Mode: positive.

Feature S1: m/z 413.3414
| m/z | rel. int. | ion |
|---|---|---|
| 275.2731 | 999 | C20H35+ loss of C8H10O2 |
| 177.1636 | 255 | C13H21+ |
| 163.1479 | 476 | C12H19+ |
| 149.1324 | 253 | C11H17+ |
| 135.1166 | 984 | C10H15+ |
| 121.1011 | 328 | C9H13+ |
| 95.0854 | 425 | C7H11+ |
| 85.1012 | 252 | C6H13+ |
| 81.0700 | 814 | C6H9+ |
| 71.0858 | 297 | C5H11+ |
Ion formula C28H45O2+; adduct and structure open. (p = 0.96). tR 8.7 min.

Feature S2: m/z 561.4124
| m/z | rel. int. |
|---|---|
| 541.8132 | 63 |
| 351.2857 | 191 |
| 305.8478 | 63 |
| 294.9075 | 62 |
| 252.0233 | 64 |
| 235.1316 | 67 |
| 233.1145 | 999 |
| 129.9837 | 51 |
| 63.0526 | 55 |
Unassigned. tR 8.5 min.

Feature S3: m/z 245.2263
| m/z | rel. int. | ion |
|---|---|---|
| 245.2261 | 999 | precursor |
| 161.1324 | 219 | C12H17+ loss of C6H12 |
| 147.1165 | 243 | C11H15+ loss of C7H14 |
| 133.1011 | 297 | C10H13+ loss of C8H16 |
| 125.0962 | 162 |  |
| 119.0855 | 195 | C9H11+ loss of C9H18 |
| 107.0855 | 179 | C8H11+ loss of C10H18 |
| 97.1012 | 162 | C7H13+ loss of C11H16 |
| 95.0854 | 188 | C7H11+ loss of C11H18 |
| 81.0699 | 180 | C6H9+ loss of C12H20 |
Ion formula C18H29+; adduct and structure open. (p = 1.00). tR 8.0 min.

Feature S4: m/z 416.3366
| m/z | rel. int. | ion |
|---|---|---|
| 239.2366 | 146 | C16H31O+ loss of C7H15NO4 |
| 143.0701 | 742 | C7H11O3+ |
| 125.0596 | 999 | C7H9O2+ |
| 97.0647 | 647 | C6H9O+ |
| 95.0854 | 190 | C7H11+ |
| 85.1012 | 134 | C6H13+ |
| 81.0700 | 146 | C6H9+ |
| 71.0857 | 197 | C5H11+ |
| 69.0701 | 366 | C5H9+ |
| 57.0703 | 198 | C4H9+ |
Ion formula C23H46NO5+; adduct and structure open. Likely class: Fatty Acyls. (p = 1.00). tR 8.4 min.

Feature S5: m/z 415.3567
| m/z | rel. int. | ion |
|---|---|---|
| 415.3562 | 999 | precursor |
| 397.3455 | 185 | C28H45O+ loss of H2O |
| 161.0960 | 238 | C11H13O+ |
| 121.0645 | 458 | C8H9O+ |
| 119.0855 | 480 | C9H11+ |
| 97.1010 | 146 | C7H13+ |
| 85.1011 | 118 | C6H13+ |
| 81.0699 | 122 | C6H9+ |
| 71.0857 | 119 | C5H11+ |
| 57.0703 | 118 | C4H9+ |
Ion formula C28H47O2+; adduct and structure open. (p = 1.00). tR 9.0 min.

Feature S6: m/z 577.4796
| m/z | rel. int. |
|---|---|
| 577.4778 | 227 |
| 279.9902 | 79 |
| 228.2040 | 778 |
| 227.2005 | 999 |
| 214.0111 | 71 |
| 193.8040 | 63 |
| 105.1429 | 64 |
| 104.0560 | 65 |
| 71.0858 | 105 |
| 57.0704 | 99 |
Unassigned. tR 10.1 min.

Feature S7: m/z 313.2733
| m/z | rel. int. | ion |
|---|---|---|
| 313.2736 | 999 | precursor |
| 257.2471 | 125 | C16H33O2+ loss of C3H4O |
| 109.1013 | 205 | C8H13+ |
| 95.0854 | 402 | C7H11+ |
| 85.1013 | 340 | C6H13+ |
| 83.0856 | 223 | C6H11+ |
| 81.0699 | 244 | C6H9+ |
| 71.0857 | 474 | C5H11+ |
| 57.0703 | 791 | C4H9+ |
| 57.0339 | 222 | C3H5O+ |
Ion formula C19H37O3+; adduct and structure open. Likely class: Glycerolipids. (p = 1.00). tR 8.1 min.

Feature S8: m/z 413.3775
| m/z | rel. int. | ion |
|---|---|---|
| 413.3782 | 659 | precursor |
| 395.3670 | 999 | C29H47+ loss of H2O |
| 173.1324 | 276 | C13H17+ |
| 161.1322 | 357 | C12H17+ |
| 159.1167 | 646 | C12H15+ |
| 147.1168 | 330 | C11H15+ |
| 145.1012 | 295 | C11H13+ |
| 133.1011 | 257 | C10H13+ |
| 95.0854 | 413 | C7H11+ |
| 81.0700 | 336 | C6H9+ |
Level 3: related to the [M+H-H2O]+ ion of 7alpha-Hydroxycholesterol, CC(C)CCCC(C)C1CCC2C3C(O)C=C4CC(O)CCC4(C)C3CCC12C, with +C2H4 (+28.0313 Da). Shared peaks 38, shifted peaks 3. Ion formula C29H49O+. tR 9.1 min.

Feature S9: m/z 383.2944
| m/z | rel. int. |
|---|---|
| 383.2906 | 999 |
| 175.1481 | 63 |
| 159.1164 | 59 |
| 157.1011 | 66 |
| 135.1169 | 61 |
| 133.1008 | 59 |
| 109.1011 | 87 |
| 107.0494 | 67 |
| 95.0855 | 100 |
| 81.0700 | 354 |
Not annotated. tR 7.9 min.

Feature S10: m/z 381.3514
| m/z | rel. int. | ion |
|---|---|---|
| 381.3513 | 999 | precursor |
| 173.1324 | 158 | C13H17+ |
| 159.1168 | 414 | C12H15+ |
| 147.1166 | 282 | C11H15+ |
| 145.1010 | 468 | C11H13+ |
| 133.1011 | 233 | C10H13+ |
| 109.1011 | 160 | C8H13+ |
| 97.1012 | 154 | C7H13+ |
| 95.0854 | 245 | C7H11+ |
| 81.0700 | 340 | C6H9+ |
Ion formula C28H45+; adduct and structure open. Likely class: Steroids and steroid derivatives. (p = 0.97). tR 8.9 min.

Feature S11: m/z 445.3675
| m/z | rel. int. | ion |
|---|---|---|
| 427.3579 | 999 | C29H47O2+ loss of H2O |
| 409.3465 | 366 | C29H45O+ loss of 2 H2O |
| 287.2002 | 276 |  |
| 191.1064 | 410 |  |
| 175.1109 | 230 | C12H15O+ |
| 135.0802 | 520 | C9H11O+ |
| 109.1012 | 359 | C8H13+ |
| 107.0855 | 390 | C8H11+ |
| 95.0854 | 501 | C7H11+ |
| 81.0700 | 305 | C6H9+ |
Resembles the [M+H-H2O]+ spectrum of cholestan-6-oxo-3,5-diol (LMST01010126) (CC(C)CCCC(C)C1CCC2C3CC(=O)C4(O)CC(O)CCC4(C)C3CCC12C, m/z 401.3414); the precursor differs by +C2H4O. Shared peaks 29, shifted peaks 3. Ion formula C29H49O3+. The scaffold is a hypothesis. tR 8.2 min.

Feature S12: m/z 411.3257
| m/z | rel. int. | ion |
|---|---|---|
| 393.3548 | 265 |  |
| 191.1796 | 321 | C14H23+ |
| 161.1324 | 999 | C12H17+ |
| 147.1165 | 438 | C11H15+ |
| 133.1010 | 247 | C10H13+ |
| 121.1012 | 235 | C9H13+ |
| 109.1011 | 334 | C8H13+ |
| 95.0855 | 477 | C7H11+ |
| 81.0700 | 405 | C6H9+ |
| 69.0702 | 294 | C5H9+ |
Best ion formula, uncertain: C28H43O2+. (p = 0.50). tR 7.9 min.

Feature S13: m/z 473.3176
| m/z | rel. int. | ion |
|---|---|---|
| 473.3120 | 50 | precursor |
| 417.2547 | 297 | C25H38O3P+ loss of C4H8 |
| 362.1966 | 17 |  |
| 361.1925 | 999 | C21H30O3P+ loss of C8H16 |
| 306.1336 | 12 |  |
| 305.1298 | 523 | C17H22O3P+ loss of C12H24 |
| 249.0673 | 338 | C13H14O3P+ |
| 111.0803 | 14 |  |
| 95.0492 | 35 |  |
| 57.0704 | 97 | C4H9+ |
Likely formula C29H45O3P ([M+H]+, ion C29H46O3P+). Likely class: Benzene and substituted derivatives. (p = 0.93). tR 9.1 min.
Possible structures for C29H45O3P [M+H]+ (probability): CC(C)(C)c1ccc(OP(C)(=O)Oc2ccc(C(C)(C)C)cc2C(C)(C)C)c(C(C)(C)C)c1 0.25; bis(2,4-ditert-butylphenyl) methyl phosphite, COP(Oc1ccc(C(C)(C)C)cc1C(C)(C)C)Oc1ccc(C(C)(C)C)cc1C(C)(C)C 0.14; Cc1cc(C(C)(C)C)c(OP(O)Oc2ccc(C(C)(C)C)cc2C(C)(C)C)c(C(C)(C)C)c1 0.11; other 0.50

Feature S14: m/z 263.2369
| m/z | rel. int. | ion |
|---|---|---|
| 263.2367 | 999 | precursor |
| 245.2261 | 644 | C18H29+ loss of H2O |
| 161.1324 | 210 | C12H17+ loss of C6H14O |
| 133.1010 | 252 | C10H13+ loss of C8H18O |
| 123.1167 | 237 | C9H15+ loss of C9H16O |
| 121.1010 | 216 | C9H13+ loss of C9H18O |
| 109.1011 | 476 | C8H13+ loss of C10H18O |
| 95.0854 | 714 | C7H11+ loss of C11H20O |
| 81.0700 | 631 | C6H9+ loss of C12H22O |
| 67.0545 | 338 | C5H7+ loss of C13H24O |
Ion formula C18H31O+; adduct and structure open. Likely class: Fatty Acyls. (p = 1.00). tR 7.9 min.

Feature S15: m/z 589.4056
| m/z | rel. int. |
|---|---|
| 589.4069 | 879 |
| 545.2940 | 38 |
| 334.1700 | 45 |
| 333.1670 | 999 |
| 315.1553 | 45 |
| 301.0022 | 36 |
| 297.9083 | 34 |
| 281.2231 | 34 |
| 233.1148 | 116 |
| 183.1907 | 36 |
No annotation. tR 9.1 min.

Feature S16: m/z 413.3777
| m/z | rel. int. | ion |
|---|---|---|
| 413.3787 | 999 | precursor |
| 395.3674 | 778 | C29H47+ loss of H2O |
| 173.1322 | 208 | C13H17+ |
| 161.1324 | 211 | C12H17+ |
| 159.1168 | 487 | C12H15+ |
| 147.1168 | 188 | C11H15+ |
| 109.1011 | 195 | C8H13+ |
| 95.0855 | 343 | C7H11+ |
| 81.0700 | 284 | C6H9+ |
| 69.0701 | 199 | C5H9+ |
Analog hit: 7alpha-Hydroxycholesterol | CC(C)CCCC(C)C1CCC2C3C(O)C=C4CC(O)CCC4(C)C3CCC12C | [M+H-H2O]+ | delta +28.0313 | +C2H4. (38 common, 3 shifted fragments) Ion formula C29H49O+. tR 8.6 min.

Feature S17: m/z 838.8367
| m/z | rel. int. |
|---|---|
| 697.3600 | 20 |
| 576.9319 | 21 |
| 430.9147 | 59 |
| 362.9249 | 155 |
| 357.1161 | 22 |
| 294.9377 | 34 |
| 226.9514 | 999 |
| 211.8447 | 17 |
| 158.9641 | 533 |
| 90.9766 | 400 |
No confident match or formula. tR 11.8 min.

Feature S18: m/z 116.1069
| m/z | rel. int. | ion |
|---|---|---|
| 116.1068 | 748 | precursor |
| 74.0966 | 999 | C4H12N+ loss of C2H2O |
| 74.0603 | 118 | C3H8NO+ loss of C3H6 |
| 70.0654 | 43 | C4H8N+ loss of C2H6O |
| 68.9194 | 40 |  |
Ion formula C6H14NO+; adduct and structure open. (p = 1.00). tR 10.9 min.

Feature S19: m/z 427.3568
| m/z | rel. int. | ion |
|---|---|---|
| 427.3571 | 999 | precursor |
| 409.3477 | 73 |  |
| 173.0961 | 75 | C12H13O+ |
| 109.1011 | 87 | C8H13+ |
| 107.0854 | 67 | C8H11+ |
| 97.1011 | 59 | C7H13+ |
| 95.0855 | 109 | C7H11+ |
| 83.0855 | 59 | C6H11+ |
| 81.0700 | 242 | C6H9+ |
| 69.0701 | 115 | C5H9+ |
Ion formula C29H47O2+; adduct and structure open. Likely class: Steroids and steroid derivatives. (p = 0.98). tR 8.5 min.
Possible structures for C29H46O2 [M+H]+ (probability): CCC(CCC(C)C1CCC2(C)C1CCC1C2CC(=O)C2=CC(=O)CCC21C)C(C)C 0.07; CCC(CCC(C)C1CCC2C3=CC(=O)C4CC(=O)CCC4(C)C3CCC21C)C(C)C (in silico) 0.06; other 0.87

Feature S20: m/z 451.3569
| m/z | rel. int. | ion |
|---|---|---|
| 391.3362 | 573 | C29H43+ loss of C2H4O2 |
| 215.1790 | 277 | C16H23+ |
| 203.1788 | 320 | C15H23+ |
| 201.1635 | 999 | C15H21+ |
| 189.1631 | 303 | C14H21+ |
| 187.1478 | 662 | C14H19+ |
| 175.1478 | 344 | C13H19+ |
| 109.1012 | 395 | C8H13+ |
| 95.0854 | 497 | C7H11+ |
| 81.0699 | 327 | C6H9+ |
Level 2: methyl betulonate | C31H48O3 | [M+H-H2O]+ | C=C(C)C1CCC2(C(=O)OC)CCC3(C)C(CCC4C5(C)CCC(=O)C(C)(C)C5CCC43C)C12 Regioisomers cannot be ruled out by MS2. Class: Prenol lipids. tR 8.7 min.

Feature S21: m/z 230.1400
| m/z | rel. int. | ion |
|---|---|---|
| 230.1401 | 999 | precursor |
| 189.1132 | 53 | C10H13N4+ loss of C2H3N |
| 172.0864 | 14 | C10H10N3+ loss of C2H6N2 |
| 149.0821 | 8 |  |
| 148.0868 | 259 | C8H10N3+ loss of C4H6N2 |
| 124.0872 | 42 | C6H10N3+ loss of C6H6N2 |
| 107.0607 | 11 | C6H7N2+ loss of C6H9N3 |
| 82.0653 | 13 | C5H8N+ loss of C7H8N4 |
| 74.0967 | 12 | C4H12N+ loss of C8H4N4 |
| 58.0656 | 12 | C3H8N+ loss of C9H8N4 |
Ion formula C12H16N5+; adduct and structure open. Likely class: Diazines. (p = 1.00). tR 11.8 min.

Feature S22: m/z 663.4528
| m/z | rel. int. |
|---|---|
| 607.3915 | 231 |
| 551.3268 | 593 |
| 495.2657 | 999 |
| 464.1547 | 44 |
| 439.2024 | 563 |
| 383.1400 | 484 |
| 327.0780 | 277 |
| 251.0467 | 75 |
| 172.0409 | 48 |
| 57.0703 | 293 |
No confident match or formula. tR 10.6 min.

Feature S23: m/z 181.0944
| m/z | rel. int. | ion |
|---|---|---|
| 181.0945 | 999 | precursor |
| 121.0734 | 17 | C5H10N2Na+ loss of C2H4O2 |
| 116.9714 | 64 |  |
| 108.0055 | 168 | C3H3NNaO2+ loss of C4H11N |
| 96.0782 | 122 | C4H11NNa+ loss of C3H3NO2 |
| 54.9987 | 9 |  |
Likely formula C7H14N2O2 ([M+Na]+, ion C7H14N2NaO2+). (p = 0.97). tR 11.7 min.
Possible structures for C7H14N2O2 [M+Na]+ (probability): N-(diethylcarbamoyl)acetamide, CCN(CC)C(=O)NC(C)=O 0.28; other 0.72

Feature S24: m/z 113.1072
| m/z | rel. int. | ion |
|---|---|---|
| 113.1072 | 884 | precursor |
| 95.0605 | 14 |  |
| 85.0761 | 157 | C4H9N2+ loss of C2H4 |
| 83.0605 | 81 | C4H7N2+ loss of C2H6 |
| 73.0888 | 17 |  |
| 72.0810 | 89 | C4H10N+ loss of C2H3N |
| 69.0450 | 374 | C3H5N2+ loss of C3H8 |
| 58.0656 | 999 | C3H8N+ loss of C3H5N |
| 57.0451 | 27 |  |
Likely formula C6H12N2 ([M+H]+, ion C6H13N2+). Likely class: Organonitrogen compounds. (p = 0.81). tR 11.8 min.
Possible structures for C6H13N2 [M]+ (probability): cyanomethyl-ethyl-dimethylazanium, CC[N+](C)(C)CC#N 0.15; other 0.85

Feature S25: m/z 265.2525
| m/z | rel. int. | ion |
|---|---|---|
| 265.2523 | 999 | precursor |
| 247.2418 | 415 | C18H31+ loss of H2O |
| 135.1166 | 306 | C10H15+ loss of C8H18O |
| 121.1011 | 274 | C9H13+ loss of C9H20O |
| 109.1011 | 273 | C8H13+ loss of C10H20O |
| 97.1011 | 388 | C7H13+ loss of C11H20O |
| 95.0855 | 457 | C7H11+ loss of C11H22O |
| 83.0856 | 418 | C6H11+ loss of C12H22O |
| 81.0700 | 401 | C6H9+ loss of C12H24O |
| 69.0701 | 458 | C5H9+ loss of C13H24O |
Ion formula C18H33O+; adduct and structure open. Likely class: Fatty Acyls. (p = 1.00). tR 8.4 min.

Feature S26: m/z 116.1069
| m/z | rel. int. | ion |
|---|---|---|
| 116.1070 | 903 | precursor |
| 74.0967 | 999 | C4H12N+ loss of C2H2O |
| 74.0603 | 81 | C3H8NO+ loss of C3H6 |
| 50.0693 | 41 |  |
Ion formula C6H14NO+; adduct and structure open. Likely class: Carboxylic acids and derivatives. (p = 0.99). tR 10.4 min.

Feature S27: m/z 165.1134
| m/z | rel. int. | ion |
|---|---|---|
| 165.1135 | 865 | precursor |
| 148.0868 | 999 | C8H10N3+ loss of NH3 |
| 125.0709 | 11 |  |
| 124.0869 | 578 | C6H10N3+ loss of C2H3N |
| 107.0604 | 823 | C6H7N2+ loss of C2H6N2 |
| 83.0605 | 552 | C4H7N2+ loss of C4H6N2 |
| 66.0341 | 62 | C4H4N+ loss of C4H9N3 |
| 59.0608 | 74 | C2H7N2+ loss of C6H6N2 |
Ion formula C8H13N4+; adduct and structure open. (p = 1.00). tR 11.8 min.

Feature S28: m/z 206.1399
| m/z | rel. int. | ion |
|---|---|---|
| 206.1397 | 176 | precursor |
| 189.1133 | 91 | C10H13N4+ loss of NH3 |
| 165.1134 | 999 | C8H13N4+ loss of C2H3N |
| 148.0869 | 558 | C8H10N3+ loss of C2H6N2 |
| 124.0869 | 793 | C6H10N3+ loss of C4H6N2 |
| 107.0604 | 296 | C6H7N2+ loss of C4H9N3 |
| 83.0605 | 459 | C4H7N2+ loss of C6H9N3 |
| 66.0342 | 33 |  |
| 59.0608 | 36 |  |
| 58.0655 | 35 |  |
Ion formula C10H16N5+; adduct and structure open. (p = 1.00). tR 11.8 min.

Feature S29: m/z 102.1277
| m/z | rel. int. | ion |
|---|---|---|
| 102.1277 | 999 | precursor |
| 74.0967 | 109 | C4H12N+ loss of C2H4 |
| 72.0811 | 18 | C4H10N+ loss of C2H6 |
| 60.0812 | 148 | C3H10N+ loss of C3H6 |
| 60.0642 | 23 |  |
| 60.0582 | 6 |  |
| 59.0608 | 25 |  |
| 58.0656 | 40 | C3H8N+ loss of C3H8 |
| 57.0704 | 29 | C4H9+ loss of C2H7N |
Ion formula C6H16N+; adduct and structure open. Likely class: Organonitrogen compounds. (p = 1.00). tR 11.8 min.

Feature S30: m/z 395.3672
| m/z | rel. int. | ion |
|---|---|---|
| 395.3671 | 999 | precursor |
| 159.1167 | 499 | C12H15+ |
| 147.1165 | 261 | C11H15+ |
| 145.1010 | 534 | C11H13+ |
| 133.1010 | 320 | C10H13+ |
| 109.1011 | 186 | C8H13+ |
| 95.0855 | 262 | C7H11+ |
| 81.0700 | 378 | C6H9+ |
| 71.0858 | 190 | C5H11+ |
| 69.0702 | 181 | C5H9+ |
Ion formula C29H47+; adduct and structure open. Likely class: Steroids and steroid derivatives. (p = 0.99). tR 9.1 min.

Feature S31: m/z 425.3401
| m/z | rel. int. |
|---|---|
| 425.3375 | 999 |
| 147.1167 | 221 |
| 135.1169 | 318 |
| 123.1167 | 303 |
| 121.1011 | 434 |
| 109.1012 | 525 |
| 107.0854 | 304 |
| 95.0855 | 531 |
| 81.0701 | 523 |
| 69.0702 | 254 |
No annotation. tR 8.5 min.

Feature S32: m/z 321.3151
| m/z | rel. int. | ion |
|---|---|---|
| 321.3152 | 999 | precursor |
| 303.3047 | 552 | C22H39+ loss of H2O |
| 135.1166 | 365 | C10H15+ loss of C12H26O |
| 109.1011 | 483 | C8H13+ |
| 97.1012 | 547 | C7H13+ |
| 95.0854 | 667 | C7H11+ |
| 83.0856 | 752 | C6H11+ |
| 81.0700 | 639 | C6H9+ |
| 69.0701 | 744 | C5H9+ |
| 57.0703 | 390 | C4H9+ |
Ion formula C22H41O+; adduct and structure open. Likely class: Fatty Acyls. (p = 1.00). tR 8.2 min.

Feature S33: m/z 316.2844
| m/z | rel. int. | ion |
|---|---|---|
| 316.2845 | 999 | precursor |
| 284.1663 | 28 |  |
| 256.2633 | 619 | C16H34NO+ loss of C2H4O2 |
| 230.2475 | 55 | C14H32NO+ loss of C4H6O2 |
| 123.9915 | 25 |  |
| 102.0913 | 95 | C5H12NO+ |
| 88.0757 | 115 | C4H10NO+ |
| 87.0441 | 884 | C4H7O2+ |
| 70.0654 | 51 | C4H8N+ |
| 57.0702 | 37 | C4H9+ |
Likely formula C18H37NO3 ([M+H]+, ion C18H38NO3+). (p = 0.81). tR 11.9 min.
Possible structures for C18H37NO3 [M+H]+ (probability): 2-[dodecyl(2-hydroxyethyl)amino]ethyl acetate, CCCCCCCCCCCCN(CCO)CCOC(C)=O 0.57; other 0.43

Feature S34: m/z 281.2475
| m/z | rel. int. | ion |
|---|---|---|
| 245.2260 | 447 | C18H29+ loss of 2 H2O |
| 109.1012 | 698 | C8H13+ loss of C10H20O2 |
| 97.1012 | 678 | C7H13+ loss of C11H20O2 |
| 95.0855 | 999 | C7H11+ loss of C11H22O2 |
| 83.0856 | 731 | C6H11+ loss of C12H22O2 |
| 81.0700 | 997 | C6H9+ |
| 71.0858 | 515 | C5H11+ |
| 69.0702 | 803 | C5H9+ |
| 67.0546 | 396 | C5H7+ |
| 57.0704 | 566 | C4H9+ |
Ion formula C18H33O2+; adduct and structure open. Likely class: Fatty Acyls. (p = 1.00). tR 7.9 min.

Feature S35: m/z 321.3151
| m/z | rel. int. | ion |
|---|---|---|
| 321.3151 | 999 | precursor |
| 303.3039 | 249 | C22H39+ loss of H2O |
| 123.1167 | 235 | C9H15+ loss of C13H26O |
| 109.1009 | 298 | C8H13+ |
| 97.1011 | 545 | C7H13+ |
| 95.0855 | 486 | C7H11+ |
| 83.0856 | 507 | C6H11+ |
| 81.0700 | 401 | C6H9+ |
| 69.0702 | 598 | C5H9+ |
| 57.0704 | 267 | C4H9+ |
Ion formula C22H41O+; adduct and structure open. Likely class: Fatty Acyls. (p = 1.00). tR 9.2 min.

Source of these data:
Source given for the study: environmental samples
MS platform: Q Exactive
Study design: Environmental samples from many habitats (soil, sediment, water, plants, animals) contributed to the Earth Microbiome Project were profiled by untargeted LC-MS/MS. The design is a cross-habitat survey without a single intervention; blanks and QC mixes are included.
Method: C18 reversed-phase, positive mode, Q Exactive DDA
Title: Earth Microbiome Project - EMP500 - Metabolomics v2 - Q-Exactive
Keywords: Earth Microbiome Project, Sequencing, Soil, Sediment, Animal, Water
